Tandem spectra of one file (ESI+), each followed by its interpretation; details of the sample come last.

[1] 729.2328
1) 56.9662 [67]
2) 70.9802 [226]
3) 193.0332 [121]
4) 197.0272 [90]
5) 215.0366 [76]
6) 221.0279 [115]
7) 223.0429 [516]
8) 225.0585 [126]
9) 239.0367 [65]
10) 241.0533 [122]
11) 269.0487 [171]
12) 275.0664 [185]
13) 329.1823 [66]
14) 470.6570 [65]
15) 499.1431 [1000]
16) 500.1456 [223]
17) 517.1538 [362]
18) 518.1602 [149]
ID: Unassigned. Elutes at 756 s.

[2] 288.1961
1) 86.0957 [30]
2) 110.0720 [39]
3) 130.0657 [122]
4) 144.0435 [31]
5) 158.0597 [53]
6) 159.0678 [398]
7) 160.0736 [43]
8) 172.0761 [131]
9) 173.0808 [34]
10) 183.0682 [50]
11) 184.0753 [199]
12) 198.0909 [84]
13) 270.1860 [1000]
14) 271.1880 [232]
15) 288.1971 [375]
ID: The ion is C18H26NO2+. Confidence 1.00. Elutes at 764 s.
Annotated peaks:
  m/z 130.0657 C9H8N+ (loss of C9H18O2)
  m/z 158.0597 C10H8NO+ (loss of C8H18O)
  m/z 159.0678 C10H9NO+•
  m/z 172.0761 C11H10NO+ (loss of C7H16O)
  m/z 270.1860 C18H24NO+ (loss of H2O)
  m/z 288.1971 C18H26NO2+ (precursor)

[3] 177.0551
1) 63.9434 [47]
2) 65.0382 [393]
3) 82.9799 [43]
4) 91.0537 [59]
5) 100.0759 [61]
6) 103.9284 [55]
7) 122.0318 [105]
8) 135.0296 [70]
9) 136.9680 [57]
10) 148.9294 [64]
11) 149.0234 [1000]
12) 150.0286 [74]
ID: The ion is C10H9O3+. Confidence 0.90. Elutes at 781 s.
Possible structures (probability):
  Monoethyl phthalate, CCOC(=O)c1ccccc1C(=O)O as [M+H-H2O]+: 0.30
  4-methoxy-3-methylidene-1-benzofuran-2-one, C=C1C(=O)Oc2cccc(OC)c21 as [M+H]+: 0.11
  phenoxymethyl prop-2-ynoate, C#CC(=O)OCOc1ccccc1 as [M+H]+: 0.03
  none of these: 0.56
Annotated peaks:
  m/z 65.0382 C5H5+ (loss of C5H4O3)
  m/z 91.0537 C7H7+ (loss of C3H2O3)
  m/z 149.0234 C8H5O3+ (loss of C2H4)

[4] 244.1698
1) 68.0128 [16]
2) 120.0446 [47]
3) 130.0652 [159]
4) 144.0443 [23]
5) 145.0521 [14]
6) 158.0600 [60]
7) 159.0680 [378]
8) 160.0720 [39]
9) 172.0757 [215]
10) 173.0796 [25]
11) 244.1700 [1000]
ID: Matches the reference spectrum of HHQ. Formula C16H21NO, ion [M+H]+, structure c1(=O)cc(CCCCCCC)[nH]c2ccccc12. Elutes at 785 s.
Annotated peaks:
  m/z 68.0128 C3H2NO+ (loss of C13H20)
  m/z 120.0446 C7H6NO+ (loss of C9H16)
  m/z 130.0652 C9H8N+ (loss of C7H14O)
  m/z 144.0443 C9H6NO+ from *c1cc(=O)c2ccccc2[nH]1
  m/z 158.0600 C10H8NO+ from *Cc1cc(=O)c2ccccc2[nH]1
  m/z 159.0680 C10H9NO+•
  m/z 172.0757 C11H10NO+ from *CCc1cc(=O)c2ccccc2[nH]1
  m/z 244.1700 C16H22NO+ (precursor)

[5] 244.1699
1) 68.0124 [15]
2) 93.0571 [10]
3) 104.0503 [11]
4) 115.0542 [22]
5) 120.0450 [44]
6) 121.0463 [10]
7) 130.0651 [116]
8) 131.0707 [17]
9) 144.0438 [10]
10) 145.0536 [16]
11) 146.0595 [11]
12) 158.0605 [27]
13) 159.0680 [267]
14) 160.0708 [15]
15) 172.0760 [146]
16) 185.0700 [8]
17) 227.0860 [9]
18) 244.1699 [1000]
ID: [M+H]+ of C16H21NO: HHQ, CCCCCCCc1cc(=O)c2ccccc2[nH]1. Likely class: Quinolines and derivatives. Confidence 0.94. Elutes at 798 s.
Possible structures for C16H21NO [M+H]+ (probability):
  HHQ, CCCCCCCc1cc(=O)c2ccccc2[nH]1: 0.94
  none of these: 0.06
Annotated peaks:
  m/z 68.0124 C3H2NO+ (loss of C13H20)
  m/z 104.0503 C7H6N+ (loss of C9H16O)
  m/z 115.0542 C9H7+ (loss of C7H15NO)
  m/z 120.0450 C7H6NO+ (loss of C9H16)
  m/z 130.0651 C9H8N+ (loss of C7H14O)
  m/z 158.0605 C10H8NO+ from *Cc1cc(=O)c2ccccc2[nH]1
  m/z 159.0680 C10H9NO+•
  m/z 172.0760 C11H10NO+ from *CCc1cc(=O)c2ccccc2[nH]1
  m/z 244.1699 C16H22NO+ (precursor)

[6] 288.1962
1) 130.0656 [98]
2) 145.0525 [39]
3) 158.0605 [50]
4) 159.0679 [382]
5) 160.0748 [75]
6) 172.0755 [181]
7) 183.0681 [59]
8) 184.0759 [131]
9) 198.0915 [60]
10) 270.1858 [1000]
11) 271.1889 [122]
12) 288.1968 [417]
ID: The ion is C18H26NO2+. Confidence 1.00. Elutes at 763 s.
Annotated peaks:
  m/z 130.0656 C9H8N+ (loss of C9H18O2)
  m/z 158.0605 C10H8NO+ (loss of C8H18O)
  m/z 159.0679 C10H9NO+•
  m/z 172.0755 C11H10NO+ (loss of C7H16O)
  m/z 270.1858 C18H24NO+ (loss of H2O)
  m/z 288.1968 C18H26NO2+ (precursor)

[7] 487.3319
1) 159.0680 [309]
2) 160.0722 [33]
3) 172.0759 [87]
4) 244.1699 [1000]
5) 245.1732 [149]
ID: The ion is C32H43N2O2+. Likely class: Quinolines and derivatives. Confidence 0.99. Elutes at 786 s.
Annotated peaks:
  m/z 159.0680 C10H9NO+•
  m/z 172.0759 C11H10NO+
  m/z 244.1699 C16H22NO+

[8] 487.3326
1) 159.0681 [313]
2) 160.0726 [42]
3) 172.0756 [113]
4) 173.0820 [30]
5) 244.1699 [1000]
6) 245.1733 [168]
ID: The ion is C32H43N2O2+. Confidence 0.99. Elutes at 785 s.
Annotated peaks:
  m/z 159.0681 C10H9NO+•
  m/z 172.0756 C11H10NO+
  m/z 244.1699 C16H22NO+

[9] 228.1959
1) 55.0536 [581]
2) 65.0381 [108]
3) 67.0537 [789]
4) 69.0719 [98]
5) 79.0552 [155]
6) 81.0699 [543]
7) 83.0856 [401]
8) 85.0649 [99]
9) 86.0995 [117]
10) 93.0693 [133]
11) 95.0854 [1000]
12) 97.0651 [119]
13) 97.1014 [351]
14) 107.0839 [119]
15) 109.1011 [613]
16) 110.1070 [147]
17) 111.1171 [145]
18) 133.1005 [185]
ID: The ion is C13H26NO2+. Confidence 0.98. Elutes at 756 s.
Annotated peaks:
  m/z 55.0536 C4H7+ (loss of C9H19NO2)
  m/z 65.0381 C5H5+ (loss of C8H21NO2)
  m/z 67.0537 C5H7+ (loss of C8H19NO2)
  m/z 79.0552 C6H7+ (loss of C7H19NO2)
  m/z 81.0699 C6H9+ (loss of C7H17NO2)
  m/z 83.0856 C6H11+ (loss of C7H15NO2)
  m/z 85.0649 C5H9O+ (loss of C8H17NO)
  m/z 93.0693 C7H9+ (loss of C6H17NO2)
  m/z 95.0854 C7H11+ (loss of C6H15NO2)
  m/z 97.0651 C6H9O+ (loss of C7H17NO)
  m/z 97.1014 C7H13+ (loss of C6H13NO2)
  m/z 109.1011 C8H13+ (loss of C5H13NO2)
  m/z 111.1171 C8H15+ (loss of C5H11NO2)
  m/z 133.1005 C10H13+ (loss of C3H13NO2)

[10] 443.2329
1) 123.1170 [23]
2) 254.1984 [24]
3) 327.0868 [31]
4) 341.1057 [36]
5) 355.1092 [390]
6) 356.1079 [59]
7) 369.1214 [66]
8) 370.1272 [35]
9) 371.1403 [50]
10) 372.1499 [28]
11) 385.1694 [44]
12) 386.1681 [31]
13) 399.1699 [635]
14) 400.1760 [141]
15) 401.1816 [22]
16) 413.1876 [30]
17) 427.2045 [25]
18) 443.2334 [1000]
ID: The ion is C28H31N2O3+. Confidence 1.00. Elutes at 828 s.
Annotated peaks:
  m/z 371.1403 C23H19N2O3+ (loss of C5H12)
  m/z 399.1699 C25H23N2O3+ (loss of C3H8)
  m/z 413.1876 C26H25N2O3+ (loss of C2H6)
  m/z 443.2334 C28H31N2O3+ (precursor)

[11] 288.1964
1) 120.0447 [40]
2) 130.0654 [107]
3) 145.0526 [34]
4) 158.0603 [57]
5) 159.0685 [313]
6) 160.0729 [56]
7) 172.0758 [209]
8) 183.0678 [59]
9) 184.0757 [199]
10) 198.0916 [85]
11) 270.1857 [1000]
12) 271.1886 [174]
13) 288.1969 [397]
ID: The ion is C18H26NO2+. Confidence 1.00. Elutes at 763 s.
Annotated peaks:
  m/z 120.0447 C7H6NO+ (loss of C11H20O)
  m/z 130.0654 C9H8N+ (loss of C9H18O2)
  m/z 158.0603 C10H8NO+ (loss of C8H18O)
  m/z 159.0685 C10H9NO+•
  m/z 172.0758 C11H10NO+ (loss of C7H16O)
  m/z 270.1857 C18H24NO+ (loss of H2O)
  m/z 288.1969 C18H26NO2+ (precursor)

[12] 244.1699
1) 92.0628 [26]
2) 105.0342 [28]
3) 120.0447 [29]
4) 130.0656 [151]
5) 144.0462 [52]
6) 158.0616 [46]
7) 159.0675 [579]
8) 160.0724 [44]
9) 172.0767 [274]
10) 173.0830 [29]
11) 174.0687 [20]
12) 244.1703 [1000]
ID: [M+H]+ of C16H21NO: HHQ, CCCCCCCc1cc(=O)c2ccccc2[nH]1. Confidence 0.95. Elutes at 773 s.
Possible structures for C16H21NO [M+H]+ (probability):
  HHQ, CCCCCCCc1cc(=O)c2ccccc2[nH]1: 0.95
  none of these: 0.05
Annotated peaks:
  m/z 105.0342 C7H5O+ (loss of C9H17N)
  m/z 120.0447 C7H6NO+ (loss of C9H16)
  m/z 130.0656 C9H8N+ (loss of C7H14O)
  m/z 159.0675 C10H9NO+•
  m/z 172.0767 C11H10NO+ from *CCc1cc(=O)c2ccccc2[nH]1
  m/z 244.1703 C16H22NO+ (precursor)

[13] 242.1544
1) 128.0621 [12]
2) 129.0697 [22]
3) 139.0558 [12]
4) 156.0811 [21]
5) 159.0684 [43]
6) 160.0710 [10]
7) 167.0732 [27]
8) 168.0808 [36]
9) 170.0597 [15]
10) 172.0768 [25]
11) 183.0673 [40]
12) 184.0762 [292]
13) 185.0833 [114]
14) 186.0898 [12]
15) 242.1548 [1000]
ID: The ion is best explained as C16H20NO+. Elutes at 781 s.
Annotated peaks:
  m/z 129.0697 C10H9+ (loss of C6H11NO)
  m/z 156.0811 C11H10N+ (loss of C5H10O)
  m/z 159.0684 C10H9NO+•
  m/z 168.0808 C12H10N+ (loss of C4H10O)
  m/z 170.0597 C11H8NO+ (loss of C5H12)
  m/z 172.0768 C11H10NO+ (loss of C5H10)
  m/z 184.0762 C12H10NO+ (loss of C4H10)
  m/z 185.0833 C12H11NO+•
  m/z 242.1548 C16H20NO+ (precursor)

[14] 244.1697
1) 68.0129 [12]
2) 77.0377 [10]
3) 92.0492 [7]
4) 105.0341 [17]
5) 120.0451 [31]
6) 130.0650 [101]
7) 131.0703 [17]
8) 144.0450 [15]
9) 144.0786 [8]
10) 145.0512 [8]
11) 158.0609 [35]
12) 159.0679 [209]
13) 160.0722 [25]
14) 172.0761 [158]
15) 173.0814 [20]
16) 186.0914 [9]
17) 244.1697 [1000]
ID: [M+H]+ of C16H21NO: HHQ, CCCCCCCc1cc(=O)c2ccccc2[nH]1. Confidence 0.95. Elutes at 774 s.
Possible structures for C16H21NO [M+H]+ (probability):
  HHQ, CCCCCCCc1cc(=O)c2ccccc2[nH]1: 0.95
  none of these: 0.05
Annotated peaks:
  m/z 68.0129 C3H2NO+ (loss of C13H20)
  m/z 77.0377 C6H5+ phenyl
  m/z 105.0341 C7H5O+ (loss of C9H17N)
  m/z 120.0451 C7H6NO+ (loss of C9H16)
  m/z 130.0650 C9H8N+ (loss of C7H14O)
  m/z 144.0450 C9H6NO+ from *c1cc(=O)c2ccccc2[nH]1
  m/z 158.0609 C10H8NO+ from *Cc1cc(=O)c2ccccc2[nH]1
  m/z 159.0679 C10H9NO+•
  m/z 172.0761 C11H10NO+ from *CCc1cc(=O)c2ccccc2[nH]1
  m/z 186.0914 C12H12NO+ from *CCCc1cc(=O)c2ccccc2[nH]1
  m/z 244.1697 C16H22NO+ (precursor)

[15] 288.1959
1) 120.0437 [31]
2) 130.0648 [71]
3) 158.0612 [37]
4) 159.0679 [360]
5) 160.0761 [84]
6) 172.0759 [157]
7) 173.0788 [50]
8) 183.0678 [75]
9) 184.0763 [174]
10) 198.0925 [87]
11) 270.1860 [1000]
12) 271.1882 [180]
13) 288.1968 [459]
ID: The ion is C18H26NO2+. Confidence 1.00. Elutes at 761 s.
Annotated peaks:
  m/z 130.0648 C9H8N+ (loss of C9H18O2)
  m/z 159.0679 C10H9NO+•
  m/z 160.0761 C10H10NO+ (loss of C8H16O)
  m/z 172.0759 C11H10NO+ (loss of C7H16O)
  m/z 270.1860 C18H24NO+ (loss of H2O)
  m/z 288.1968 C18H26NO2+ (precursor)

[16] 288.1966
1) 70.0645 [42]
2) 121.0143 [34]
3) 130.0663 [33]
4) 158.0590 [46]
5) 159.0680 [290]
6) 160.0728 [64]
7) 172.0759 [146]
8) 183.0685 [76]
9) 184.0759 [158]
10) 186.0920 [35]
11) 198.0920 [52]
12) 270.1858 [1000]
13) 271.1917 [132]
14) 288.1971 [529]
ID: The ion is C18H26NO2+. Confidence 1.00. Elutes at 765 s.
Annotated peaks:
  m/z 70.0645 C4H8N+
  m/z 159.0680 C10H9NO+•
  m/z 172.0759 C11H10NO+ (loss of C7H16O)
  m/z 270.1858 C18H24NO+ (loss of H2O)
  m/z 288.1971 C18H26NO2+ (precursor)

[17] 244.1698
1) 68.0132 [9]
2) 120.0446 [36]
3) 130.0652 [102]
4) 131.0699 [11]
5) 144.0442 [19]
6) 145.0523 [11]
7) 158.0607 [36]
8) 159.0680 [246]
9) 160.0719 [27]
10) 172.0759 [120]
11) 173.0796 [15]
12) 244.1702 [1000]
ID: [M+H]+ of C16H21NO: HHQ, CCCCCCCc1cc(=O)c2ccccc2[nH]1. Confidence 0.96. Elutes at 784 s.
Possible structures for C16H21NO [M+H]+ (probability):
  HHQ, CCCCCCCc1cc(=O)c2ccccc2[nH]1: 0.96
  none of these: 0.04
Annotated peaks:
  m/z 120.0446 C7H6NO+ (loss of C9H16)
  m/z 130.0652 C9H8N+ (loss of C7H14O)
  m/z 144.0442 C9H6NO+ from *c1cc(=O)c2ccccc2[nH]1
  m/z 158.0607 C10H8NO+ from *Cc1cc(=O)c2ccccc2[nH]1
  m/z 159.0680 C10H9NO+•
  m/z 172.0759 C11H10NO+ from *CCc1cc(=O)c2ccccc2[nH]1
  m/z 244.1702 C16H22NO+ (precursor)

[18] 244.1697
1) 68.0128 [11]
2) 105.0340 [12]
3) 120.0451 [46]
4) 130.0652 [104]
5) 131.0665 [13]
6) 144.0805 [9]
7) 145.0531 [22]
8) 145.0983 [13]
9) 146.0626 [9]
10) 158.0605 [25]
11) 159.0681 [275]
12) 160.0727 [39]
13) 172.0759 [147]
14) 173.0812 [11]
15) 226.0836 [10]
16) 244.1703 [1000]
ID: [M+H]+ of C16H21NO: HHQ, CCCCCCCc1cc(=O)c2ccccc2[nH]1. Confidence 0.95. Elutes at 798 s.
Possible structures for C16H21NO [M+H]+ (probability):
  HHQ, CCCCCCCc1cc(=O)c2ccccc2[nH]1: 0.95
  none of these: 0.05
Annotated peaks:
  m/z 105.0340 C7H5O+ (loss of C9H17N)
  m/z 120.0451 C7H6NO+ (loss of C9H16)
  m/z 130.0652 C9H8N+ (loss of C7H14O)
  m/z 158.0605 C10H8NO+ from *Cc1cc(=O)c2ccccc2[nH]1
  m/z 159.0681 C10H9NO+•
  m/z 172.0759 C11H10NO+ from *CCc1cc(=O)c2ccccc2[nH]1
  m/z 244.1703 C16H22NO+ (precursor)

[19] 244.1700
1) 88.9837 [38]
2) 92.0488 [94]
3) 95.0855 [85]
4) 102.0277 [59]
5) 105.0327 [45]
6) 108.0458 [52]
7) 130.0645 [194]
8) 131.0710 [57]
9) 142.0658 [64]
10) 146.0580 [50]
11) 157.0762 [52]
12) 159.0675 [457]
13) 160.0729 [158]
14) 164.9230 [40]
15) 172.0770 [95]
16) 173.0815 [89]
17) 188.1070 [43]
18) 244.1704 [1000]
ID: C16H22NO+; most likely C16H21NO as [M+H]+. No structure assigned. Confidence 0.94. Elutes at 824 s.
Possible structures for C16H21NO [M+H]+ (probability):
  HHQ, CCCCCCCc1cc(=O)c2ccccc2[nH]1: 0.11
  2-(5-methylhexyl)-1H-quinolin-4-one, CC(C)CCCCc1cc(=O)c2ccccc2[nH]1: 0.05
  none of these: 0.84
Annotated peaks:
  m/z 92.0488 C6H6N+ (loss of C10H16O)
  m/z 95.0855 C7H11+ (loss of C9H11NO)
  m/z 105.0327 C7H5O+ (loss of C9H17N)
  m/z 130.0645 C9H8N+ (loss of C7H14O)
  m/z 142.0658 C10H8N+ (loss of C6H14O)
  m/z 159.0675 C10H9NO+•
  m/z 188.1070 C12H14NO+ (loss of C4H8)
  m/z 244.1704 C16H22NO+ (precursor)

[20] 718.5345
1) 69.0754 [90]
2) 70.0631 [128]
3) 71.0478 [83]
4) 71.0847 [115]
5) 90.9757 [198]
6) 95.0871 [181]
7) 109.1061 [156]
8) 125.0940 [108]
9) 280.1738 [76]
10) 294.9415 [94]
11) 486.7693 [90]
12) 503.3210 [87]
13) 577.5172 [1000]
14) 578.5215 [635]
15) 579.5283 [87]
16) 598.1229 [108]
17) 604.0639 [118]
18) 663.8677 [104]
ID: Not annotated. Elutes at 833 s.

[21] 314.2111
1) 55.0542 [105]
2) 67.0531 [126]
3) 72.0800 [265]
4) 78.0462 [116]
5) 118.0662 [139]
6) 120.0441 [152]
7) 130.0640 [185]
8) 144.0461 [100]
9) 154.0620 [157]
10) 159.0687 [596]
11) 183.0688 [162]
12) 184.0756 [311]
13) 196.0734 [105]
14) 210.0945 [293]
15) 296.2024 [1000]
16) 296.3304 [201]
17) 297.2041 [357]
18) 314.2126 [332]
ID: Unassigned. Elutes at 823 s.

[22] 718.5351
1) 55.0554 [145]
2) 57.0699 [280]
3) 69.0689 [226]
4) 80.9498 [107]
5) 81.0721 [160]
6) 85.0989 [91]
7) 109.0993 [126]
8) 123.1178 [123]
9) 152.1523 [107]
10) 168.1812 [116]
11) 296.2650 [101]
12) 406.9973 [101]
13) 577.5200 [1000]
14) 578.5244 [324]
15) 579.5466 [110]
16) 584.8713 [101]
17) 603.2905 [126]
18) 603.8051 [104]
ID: phosphatidylethanolamine; PE 34:1; C39H76NO8P; [M+H]+. Elutes at 846 s.
Annotated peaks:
  m/z 57.0699 C4H9+
  m/z 123.1178 C9H15+
  m/z 577.5200 C37H69O4+ (loss of C2H8NO4P)

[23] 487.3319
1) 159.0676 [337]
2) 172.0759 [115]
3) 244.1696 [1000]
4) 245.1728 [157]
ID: The ion is C32H43N2O2+. Likely class: Quinolines and derivatives. Confidence 0.99. Elutes at 786 s.
Annotated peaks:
  m/z 159.0676 C10H9NO+•
  m/z 172.0759 C11H10NO+
  m/z 244.1696 C16H22NO+

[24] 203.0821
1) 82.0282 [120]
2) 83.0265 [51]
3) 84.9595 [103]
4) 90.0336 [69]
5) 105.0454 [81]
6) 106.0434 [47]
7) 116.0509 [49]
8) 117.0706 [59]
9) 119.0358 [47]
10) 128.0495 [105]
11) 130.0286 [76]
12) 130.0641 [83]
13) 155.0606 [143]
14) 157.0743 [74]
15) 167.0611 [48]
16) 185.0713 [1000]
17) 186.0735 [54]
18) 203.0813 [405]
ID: Level 3: C11H10N2O2 | [M+H]+ | Vasicinone or isomer | O=c1c2ccccc2nc2n1CCC2O. Elutes at 799 s.
Annotated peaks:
  m/z 82.0282 C4H4NO+ (loss of C7H7NO)
  m/z 105.0454 C6H5N2+ (loss of C5H6O2)
  m/z 128.0495 C9H6N+ (loss of C2H5NO2)
  m/z 155.0606 C10H7N2+ (loss of CH4O2)
  m/z 167.0611 C11H7N2+ (loss of 2 H2O)
  m/z 185.0713 C11H9N2O+ (loss of H2O)
  m/z 203.0813 C11H11N2O2+ (precursor)

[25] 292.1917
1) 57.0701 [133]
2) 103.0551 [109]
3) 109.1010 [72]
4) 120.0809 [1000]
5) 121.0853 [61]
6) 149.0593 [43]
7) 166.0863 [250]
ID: Neutral formula C17H25NO3 ([M+H]+); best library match Phe-C8:0, SMILES CCCCCCCC(=O)NC(Cc1ccccc1)C(=O)O. Elutes at 830 s.
Annotated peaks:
  m/z 57.0701 C4H9+ from *CCCC
  m/z 103.0551 C8H7+ (loss of C9H19NO3)
  m/z 109.1010 C8H13+ (loss of C9H13NO3)
  m/z 120.0809 C8H10N+ phenylalanine immonium
  m/z 149.0593 C9H9O2+ from *C(Cc1ccccc1)C(=O)O
  m/z 166.0863 C9H12NO2+ from *NC(Cc1ccccc1)C(=O)O

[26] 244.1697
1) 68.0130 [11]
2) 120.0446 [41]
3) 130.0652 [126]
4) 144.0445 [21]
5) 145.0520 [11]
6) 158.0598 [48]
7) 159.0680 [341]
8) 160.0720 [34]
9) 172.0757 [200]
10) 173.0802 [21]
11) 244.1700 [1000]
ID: [M+H]+, C16H21NO, CCCCCCCc1cc(=O)c2ccccc2[nH]1, HHQ [level 2]. Elutes at 785 s.
Annotated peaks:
  m/z 68.0130 C3H2NO+ (loss of C13H20)
  m/z 120.0446 C7H6NO+ (loss of C9H16)
  m/z 130.0652 C9H8N+ (loss of C7H14O)
  m/z 144.0445 C9H6NO+ from *c1cc(=O)c2ccccc2[nH]1
  m/z 158.0598 C10H8NO+ from *Cc1cc(=O)c2ccccc2[nH]1
  m/z 159.0680 C10H9NO+•
  m/z 172.0757 C11H10NO+ from *CCc1cc(=O)c2ccccc2[nH]1
  m/z 244.1700 C16H22NO+ (precursor)

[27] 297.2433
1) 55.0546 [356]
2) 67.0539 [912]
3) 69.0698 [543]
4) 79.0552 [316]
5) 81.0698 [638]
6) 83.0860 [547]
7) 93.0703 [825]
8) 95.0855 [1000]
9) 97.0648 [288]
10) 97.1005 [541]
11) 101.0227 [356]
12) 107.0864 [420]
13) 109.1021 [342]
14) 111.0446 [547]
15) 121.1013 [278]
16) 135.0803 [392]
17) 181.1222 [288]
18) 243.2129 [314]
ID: C18H33O3+; most likely C18H32O3 as [M+H]+. No structure assigned. Confidence 0.72. Elutes at 839 s.
Annotated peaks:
  m/z 55.0546 C4H7+
  m/z 67.0539 C5H7+
  m/z 69.0698 C5H9+
  m/z 79.0552 C6H7+
  m/z 81.0698 C6H9+
  m/z 83.0860 C6H11+
  m/z 93.0703 C7H9+
  m/z 95.0855 C7H11+
  m/z 97.0648 C6H9O+
  m/z 97.1005 C7H13+
  m/z 101.0227 C4H5O3+ (loss of C14H28)
  m/z 107.0864 C8H11+ (loss of C10H22O3)
  m/z 109.1021 C8H13+ (loss of C10H20O3)
  m/z 111.0446 C6H7O2+ (loss of C12H26O)
  m/z 121.1013 C9H13+ (loss of C9H20O3)
  m/z 135.0803 C9H11O+ (loss of C9H22O2)
  m/z 181.1222 C11H17O2+ (loss of C7H16O)

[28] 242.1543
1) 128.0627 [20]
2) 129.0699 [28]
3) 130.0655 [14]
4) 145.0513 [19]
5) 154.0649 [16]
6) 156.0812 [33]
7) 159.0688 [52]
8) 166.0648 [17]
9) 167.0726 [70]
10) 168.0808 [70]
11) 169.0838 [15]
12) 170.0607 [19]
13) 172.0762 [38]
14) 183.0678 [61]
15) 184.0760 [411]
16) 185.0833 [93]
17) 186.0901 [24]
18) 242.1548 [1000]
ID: Precursor ion composition C16H20NO+; no structure assigned. Elutes at 780 s.
Annotated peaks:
  m/z 129.0699 C10H9+ (loss of C6H11NO)
  m/z 156.0812 C11H10N+ (loss of C5H10O)
  m/z 159.0688 C10H9NO+•
  m/z 167.0726 C12H9N+•
  m/z 168.0808 C12H10N+ (loss of C4H10O)
  m/z 170.0607 C11H8NO+ (loss of C5H12)
  m/z 172.0762 C11H10NO+ (loss of C5H10)
  m/z 184.0760 C12H10NO+ (loss of C4H10)
  m/z 185.0833 C12H11NO+•
  m/z 242.1548 C16H20NO+ (precursor)

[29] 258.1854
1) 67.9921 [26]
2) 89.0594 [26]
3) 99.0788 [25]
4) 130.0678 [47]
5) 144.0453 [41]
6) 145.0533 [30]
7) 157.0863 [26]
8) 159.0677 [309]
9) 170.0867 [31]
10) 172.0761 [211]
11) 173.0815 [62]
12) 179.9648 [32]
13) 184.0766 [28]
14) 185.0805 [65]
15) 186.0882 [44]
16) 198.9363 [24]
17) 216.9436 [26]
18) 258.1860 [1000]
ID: C17H24NO+; most likely C17H23NO as [M+H]+. No structure assigned. Confidence 0.90. Elutes at 829 s.
Possible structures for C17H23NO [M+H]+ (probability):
  2-n-octyl-4-hydroxyquinoline, CCCCCCCCc1cc(=O)c2ccccc2[nH]1: 0.30
  2-(4-methylheptyl)-1H-quinolin-4-one, CCCC(C)CCCc1cc(=O)c2ccccc2[nH]1: 0.16
  2-(5-methylheptyl)-1H-quinolin-4-one, CCC(C)CCCCc1cc(=O)c2ccccc2[nH]1: 0.14
  2-(6-methylheptyl)-1H-quinolin-4-one, CC(C)CCCCCc1cc(=O)c2ccccc2[nH]1: 0.04
  none of these: 0.36
Annotated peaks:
  m/z 144.0453 C9H6NO+ (loss of C8H18)
  m/z 159.0677 C10H9NO+•
  m/z 172.0761 C11H10NO+ (loss of C6H14)
  m/z 258.1860 C17H24NO+ (precursor)

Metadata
Sample origin: Pseudomonas aeruginosa
Mass spectrometer: timsTOF Pro
Study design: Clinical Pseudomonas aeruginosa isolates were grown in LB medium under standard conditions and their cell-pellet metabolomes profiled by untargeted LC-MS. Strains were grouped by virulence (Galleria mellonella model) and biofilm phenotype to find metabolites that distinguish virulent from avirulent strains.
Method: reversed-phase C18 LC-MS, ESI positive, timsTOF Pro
Material: bacterial cell pellet
Time: grown to OD600 about 2
Medium: LB medium
Extract: methanol
Strain: isolate CH4528
Title: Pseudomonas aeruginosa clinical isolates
